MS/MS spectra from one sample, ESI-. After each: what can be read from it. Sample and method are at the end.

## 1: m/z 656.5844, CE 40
strong (>30%): 610.579 [C38H76NO4- loss of CH2O2]
medium (5-30%): 518.100 366.338 [C23H44NO2-] 354.340 352.326 336.326 311.297 310.313 267.234 227.262
weak (<5%): 404.110 225.223
What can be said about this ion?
Ion formula C39H78NO6-; adduct and structure open. Likely class: Sphingolipids. Retention time: 13.3 min.

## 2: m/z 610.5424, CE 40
strong (>30%): 564.537 [C36H70NO3- loss of CH2O2]
medium (5-30%): 397.145 324.291 [C20H38NO2-] 308.296 [C20H38NO-] 282.280 [C18H36NO-] 265.255 263.238 [C18H31O-] 237.222 [C16H29O-]
weak (<5%): 550.533 440.311 283.265 94.996 78.900
What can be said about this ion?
Ion formula C37H72NO5-; adduct and structure open. Likely class: Sphingolipids. Retention time: 12.5 min.

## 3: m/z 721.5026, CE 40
strong (>30%): 721.504 [C38H74O10P- (precursor)] 255.233 [C16H31O2-]
medium (5-30%): 302.220 301.218 [C20H29O2-] 152.995 [C3H6O5P-] 78.957
weak (<5%): 437.284 436.281 391.228
Which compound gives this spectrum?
Fragments are those of a phosphatidylglycerol (or its isomer BMP). Mass fits PG 16:0_16:0, C38H75O10P, as [M-H]-. Retention time: 7.2 min.

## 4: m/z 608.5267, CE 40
strong (>30%): 562.521 [C36H68NO3- loss of CH2O2] 308.296 [C20H38NO-]
medium (5-30%): 588.299 317.291 268.304 70.065 [C4H8N-]
Annotation?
Ion formula C37H70NO5-; adduct and structure open. Retention time: 9.6 min.

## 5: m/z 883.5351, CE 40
strong (>30%): 883.536 [C47H80O13P- (precursor)] 78.958
medium (5-30%): 559.032 512.080 511.990 438.346 308.054 [C14H12O8-•] 301.218 283.263 [C18H35O2-] 269.137 241.012 [C6H10O8P-] 152.995 96.968 66.965
What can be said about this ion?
Head-group and chain ions give phosphatidylinositol: PI 18:0_20:5, C47H81O13P, [M-H]-. Double-bond positions are not determined. Retention time: 5.8 min.

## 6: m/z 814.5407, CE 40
strong (>30%): 814.542 [C47H77NO8P- (precursor)] 327.233 [C22H31O2-] 307.264 [C20H35O2-] 283.243 [C21H31-]
medium (5-30%): 504.311 [C32H42NO4-] 336.052 208.241 177.176 78.958 67.950 58.908
What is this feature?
Ion C47H77NO8P-, likely [M-H]- of C47H78NO8P; structure open. Likely class: Glycerophospholipids. Retention time: 7.4 min.

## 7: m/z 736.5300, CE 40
strong (>30%): 303.233 [C20H31O2-]
medium (5-30%): 736.531 [C42H75NO7P- (precursor)] 450.300 [C22H45NO6P-] 259.242 [C19H31-] 140.010 78.957
weak (<5%): 210.767 149.872 95.928 62.962
Annotation?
Ion C42H75NO7P-, likely [M-H]- of C42H76NO7P; structure open. Likely class: Glycerophospholipids. Retention time: 9.9 min.

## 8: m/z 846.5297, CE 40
strong (>30%): 846.529 [C45H78NNaO10P- (precursor)] 327.233 [C22H31O2-] 283.243 [C21H31-] 281.248 [C18H33O2-]
medium (5-30%): 832.334 512.544 439.449 424.158 230.079 212.774 174.888 78.957
Annotation?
Ion formula C45H78NNaO10P-; adduct and structure open. Another ion of the same compound would help confirm this. Retention time: 5.8 min.

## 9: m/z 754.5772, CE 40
strong (>30%): 754.577 [C43H81NO7P- (precursor)] 305.249 [C20H33O2-]
medium (5-30%): 655.427 551.521 [C39H67O-] 492.731 376.324 333.281 277.217 [C18H29O2-] 78.957
weak (<5%): 309.933 79.075 54.944
What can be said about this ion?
Ion C43H81NO7P-, likely [M-H]- of C43H82NO7P; structure open. Likely class: Glycerophospholipids. Retention time: 13.2 min.

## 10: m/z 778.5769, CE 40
strong (>30%): 303.233 [C20H31O2-]
medium (5-30%): 778.578 [C45H81NO7P- (precursor)] 492.346 [C25H51NO6P-] 140.011 78.958
weak (<5%): 474.336 259.243 [C19H31-] 196.037 59.012
What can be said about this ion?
Ion formula C45H81NO7P-; adduct and structure open. Likely class: Glycerophospholipids. Retention time: 13.5 min.

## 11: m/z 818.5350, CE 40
strong (>30%): 818.537 [C46H77NO9P- (precursor)] 327.233 [C22H31O2-] 283.265 [C18H35O2-] 78.957
medium (5-30%): 785.596 712.555 508.307 [C31H42NO5-] 506.026 325.097 167.992 152.995 [C3H6O5P-] 75.994
Which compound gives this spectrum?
Ion formula C46H77NO9P-; adduct and structure open. Likely class: Glycerophospholipids. Another ion of the same compound would help confirm this. Retention time: 7.2 min.

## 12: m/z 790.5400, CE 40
strong (>30%): 790.540 [C45H77NO8P- (precursor)] 730.541 329.249 [C22H33O2-] 281.248 [C18H33O2-] 267.233 [C17H31O2-] 255.234
medium (5-30%): 769.970 675.509 478.294 [C23H45NO7P-] 459.813 303.232 [C20H31O2-] 253.218 241.218 [C15H29O2-] 140.011 [C2H7NO4P-] 87.113 78.957 74.073 63.020
What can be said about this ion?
Ion C45H77NO8P-, likely [M-H]- of C45H78NO8P; structure open. Likely class: Glycerophospholipids. Retention time: 8.0 min.

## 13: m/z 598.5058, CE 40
strong (>30%): 552.500 [C34H66NO4- loss of CH2O2]
medium (5-30%): 495.182 271.228 [C16H31O3-] 253.218 [C16H29O2-] 225.223 [C15H29O-]
weak (<5%): 210.984 158.835 138.160 99.025
What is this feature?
Ion formula C35H68NO6-; adduct and structure open. Likely class: Sphingolipids. Retention time: 8.1 min.

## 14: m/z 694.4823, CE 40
strong (>30%): 303.233 [C20H31O2-]
medium (5-30%): 694.486 [C39H69NO7P- (precursor)] 408.254 259.243 [C19H31-] 140.011 [C2H7NO4P-] 78.957
weak (<5%): 390.243 275.201 211.207 196.037 59.012
Which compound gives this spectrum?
Ion C39H69NO7P-, likely [M-H]- of C39H70NO7P; structure open. Likely class: Glycerophospholipids. Retention time: 6.4 min.

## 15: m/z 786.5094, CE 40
strong (>30%): 786.510 [C45H73NO8P- (precursor)] 327.234 [C22H31O2-] 303.233 [C20H31O2-] 279.233 [C18H31O2-] 78.957
medium (5-30%): 476.278 [C23H43NO7P-] 283.243 [C21H31-] 229.197 [C17H25-] 196.038 [C5H11NO5P-] 140.011 [C2H7NO4P-] 59.012
weak (<5%): 500.279 122.000
Annotation?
phosphatidylethanolamine; PE 40:8; C45H74NO8P; [M-H]-. Retention time: 5.9 min.

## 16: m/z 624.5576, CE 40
strong (>30%): 578.553 [C37H72NO3- loss of CH2O2]
medium (5-30%): 336.329 322.311 [C21H40NO-] 279.271
weak (<5%): 297.278 237.222
Annotation?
Ion formula C38H74NO5-; adduct and structure open. Likely class: Sphingolipids. Retention time: 13.3 min.

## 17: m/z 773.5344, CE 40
strong (>30%): 773.536 [C42H78O10P- (precursor)] 307.264 [C20H35O2-] 255.233 [C16H31O2-]
medium (5-30%): 279.233 [C18H31O2-] 152.995 [C3H6O5P-] 78.957
Which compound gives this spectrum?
phosphatidylglycerol (or its isomer BMP); PG 16:0_20:2; C42H79O10P; [M-H]-. Retention time: 7.8 min.

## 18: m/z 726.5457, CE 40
strong (>30%): 281.248 [C18H33O2-]
medium (5-30%): 726.547 [C41H77NO7P- (precursor)] 462.300 [C23H45NO6P-] 78.958
Annotation?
Lipid PE O-36:3 (C41H78NO7P, [M-H]-); chains and positions are not fixed. Retention time: 11.7 min.

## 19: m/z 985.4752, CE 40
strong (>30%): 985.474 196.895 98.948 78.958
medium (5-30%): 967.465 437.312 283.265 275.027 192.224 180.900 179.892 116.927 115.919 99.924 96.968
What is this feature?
No annotation. Retention time: 7.0 min.

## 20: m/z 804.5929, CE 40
strong (>30%): 804.593 [C47H83NO7P- (precursor)] 327.234 [C22H31O2-] 303.233 [C20H31O2-] 78.958
medium (5-30%): 518.362 [C27H53NO6P-] 494.365 357.280 [C24H37O2-] 329.249 [C22H33O2-] 283.244 [C21H31-] 140.011 [C6H4O4-•] 59.012
weak (<5%): 500.353 281.247 259.243 [C19H31-] 196.037
Which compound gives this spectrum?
Ion C47H83NO7P-, likely [M-H]- of C47H84NO7P; structure open. Likely class: Glycerophospholipids. Retention time: 13.4 min.

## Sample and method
Species: Mus musculus
Acquired on: Thermo Q Exactive Plus Orbitrap
Study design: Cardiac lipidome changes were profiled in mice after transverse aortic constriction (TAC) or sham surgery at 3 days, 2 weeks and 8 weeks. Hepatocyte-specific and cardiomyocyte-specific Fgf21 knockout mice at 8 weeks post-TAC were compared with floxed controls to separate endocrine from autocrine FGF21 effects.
Method: negative ion mode, reversed phase C18
Treatment: sham surgery (control)
Genotype: Fgf21 floxed control (wild type)
Material: heart
Time: 2 weeks post-surgery
Title: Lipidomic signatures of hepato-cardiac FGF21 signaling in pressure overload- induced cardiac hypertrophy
